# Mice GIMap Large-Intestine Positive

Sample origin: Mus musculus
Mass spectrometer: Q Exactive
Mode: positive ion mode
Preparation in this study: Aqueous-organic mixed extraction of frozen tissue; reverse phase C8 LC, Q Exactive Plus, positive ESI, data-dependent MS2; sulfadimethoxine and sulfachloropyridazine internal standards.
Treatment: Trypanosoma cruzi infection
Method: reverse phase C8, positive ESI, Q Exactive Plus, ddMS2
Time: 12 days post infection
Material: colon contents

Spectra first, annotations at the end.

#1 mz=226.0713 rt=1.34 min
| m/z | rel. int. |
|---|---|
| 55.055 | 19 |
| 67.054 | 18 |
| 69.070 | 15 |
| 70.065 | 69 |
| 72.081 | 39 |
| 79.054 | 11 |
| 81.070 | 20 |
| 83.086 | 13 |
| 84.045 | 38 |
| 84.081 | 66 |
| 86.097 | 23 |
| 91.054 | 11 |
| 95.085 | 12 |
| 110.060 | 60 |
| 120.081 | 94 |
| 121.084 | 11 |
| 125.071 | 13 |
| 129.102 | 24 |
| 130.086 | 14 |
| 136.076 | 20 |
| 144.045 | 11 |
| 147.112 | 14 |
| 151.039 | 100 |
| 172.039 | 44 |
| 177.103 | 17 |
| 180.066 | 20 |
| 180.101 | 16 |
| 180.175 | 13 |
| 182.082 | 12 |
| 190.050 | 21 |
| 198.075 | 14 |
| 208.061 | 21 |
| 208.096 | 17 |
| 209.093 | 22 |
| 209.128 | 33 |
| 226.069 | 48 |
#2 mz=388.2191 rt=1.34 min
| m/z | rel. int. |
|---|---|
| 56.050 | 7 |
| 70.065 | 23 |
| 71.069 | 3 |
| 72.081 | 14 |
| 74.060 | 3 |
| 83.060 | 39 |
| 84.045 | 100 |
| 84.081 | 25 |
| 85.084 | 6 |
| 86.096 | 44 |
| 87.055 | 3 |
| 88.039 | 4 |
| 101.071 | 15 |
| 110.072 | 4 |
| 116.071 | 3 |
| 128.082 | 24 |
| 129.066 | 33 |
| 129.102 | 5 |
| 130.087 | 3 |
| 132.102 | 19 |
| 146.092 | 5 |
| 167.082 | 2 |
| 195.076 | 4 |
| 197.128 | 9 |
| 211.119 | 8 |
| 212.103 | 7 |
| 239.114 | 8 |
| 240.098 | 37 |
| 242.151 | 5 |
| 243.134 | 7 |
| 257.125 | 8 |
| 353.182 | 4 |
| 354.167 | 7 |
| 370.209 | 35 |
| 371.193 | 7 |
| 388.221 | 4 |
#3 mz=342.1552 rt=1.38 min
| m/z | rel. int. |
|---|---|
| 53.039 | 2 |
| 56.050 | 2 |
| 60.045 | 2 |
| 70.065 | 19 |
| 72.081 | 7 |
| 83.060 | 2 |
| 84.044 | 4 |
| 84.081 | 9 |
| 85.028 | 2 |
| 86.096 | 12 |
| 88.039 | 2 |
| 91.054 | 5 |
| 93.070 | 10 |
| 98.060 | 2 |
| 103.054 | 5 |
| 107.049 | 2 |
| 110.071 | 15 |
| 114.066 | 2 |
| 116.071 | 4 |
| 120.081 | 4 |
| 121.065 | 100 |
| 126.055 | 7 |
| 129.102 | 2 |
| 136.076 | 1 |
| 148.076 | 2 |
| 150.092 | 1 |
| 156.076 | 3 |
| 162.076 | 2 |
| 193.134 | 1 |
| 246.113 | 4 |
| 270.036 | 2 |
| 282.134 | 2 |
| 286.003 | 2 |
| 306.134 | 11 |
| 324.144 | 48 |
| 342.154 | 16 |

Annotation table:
1 (226.0713): C10H12NO5+; most likely C10H11NO5 as [M+H]+. No structure assigned. Class: Carboxylic acids and derivatives. Confidence 0.96.
Peaks: m/z 55.055 C4H7+; m/z 67.054 C5H7+; m/z 69.070 C5H9+; m/z 70.065 C4H8N+; m/z 79.054 C6H7+; m/z 81.070 C6H9+; m/z 84.045 C4H6NO+; m/z 91.054 C7H7+; m/z 95.085 C7H11+; m/z 110.060 C6H8NO+; m/z 120.081 C8H10N+; m/z 136.076 C8H10NO+ (loss of C2H2O4); m/z 144.045 C9H6NO+ (loss of CH6O4); m/z 151.039 C8H7O3+ (loss of C2H5NO2); m/z 172.039 C10H6NO2+ (loss of 3 H2O); m/z 180.066 C9H10NO3+ (loss of CH2O2); m/z 182.082 C9H12NO3+ (loss of CO2); m/z 190.050 C10H8NO3+ (loss of 2 H2O); m/z 198.075 C9H12NO4+ (loss of CO); m/z 208.061 C10H10NO4+ (loss of H2O); m/z 226.069 C10H12NO5+ precursor
Chance of each structure for C10H11NO5 [M+H]+: 3-Methoxy-4-hydroxyhippuric acid, COc1cc(C(=O)NCC(=O)O)ccc1O: 33%; none of these: 67%
2 (388.2191): C16H30N5O6+; most likely C16H29N5O6 as [M+H]+. No structure assigned. Class: Polypeptides. Confidence 1.00.
Peaks: m/z 56.050 C3H6N+; m/z 70.065 C4H8N+; m/z 72.081 C4H10N+; m/z 83.060 C4H7N2+; m/z 84.045 C4H6NO+; m/z 84.081 C5H10N+; m/z 86.096 C5H12N+; m/z 101.071 C4H9N2O+; m/z 110.072 C5H8N3+; m/z 128.082 C5H10N3O+; m/z 129.066 C5H9N2O2+; m/z 129.102 C6H13N2O+; m/z 132.102 C6H14NO2+; m/z 146.092 C5H12N3O2+; m/z 195.076 C9H11N2O3+; m/z 197.128 C10H17N2O2+; m/z 211.119 C9H15N4O2+; m/z 212.103 C9H14N3O3+; m/z 239.114 C10H15N4O3+; m/z 240.098 C10H14N3O4+; m/z 242.151 C11H20N3O3+; m/z 243.134 C11H19N2O4+; m/z 257.125 C10H17N4O4+; m/z 370.209 C16H28N5O5+ (loss of H2O); m/z 371.193 C16H27N4O6+ (loss of NH3); m/z 388.221 C16H30N5O6+ precursor
Chance of each structure for C16H29N5O6 [M+H]+: Gln-Gln-Leu, CC(C)CC(NC(=O)C(CCC(N)=O)NC(=O)C(N)CCC(N)=O)C(=O)O: 43%; Gln-Gln-Ile, CCC(C)C(NC(=O)C(CCC(N)=O)NC(=O)C(N)CCC(N)=O)C(=O)O: 10%; none of these: 47%
3 (342.1552): C16H24NO7+; most likely C16H23NO7 as [M+H]+. No structure assigned. Confidence 0.83.
Peaks: m/z 70.065 C4H8N+; m/z 72.081 C4H10N+; m/z 84.044 C4H6NO+; m/z 84.081 C5H10N+; m/z 86.096 C5H12N+; m/z 91.054 C7H7+; m/z 93.070 C7H9+; m/z 103.054 C8H7+; m/z 121.065 C8H9O+; m/z 126.055 C6H8NO2+; m/z 246.113 C14H16NO3+ (loss of C2H8O4); m/z 306.134 C16H20NO5+ (loss of 2 H2O); m/z 324.144 C16H22NO6+ (loss of H2O); m/z 342.154 C16H24NO7+ precursor
Chance of each structure for C16H23NO7 [M+H]+: CC(=O)N(CCc1ccc(O)cc1)C1C(O)OC(CO)C(O)C1O (in silico): 16%; none of these: 84%
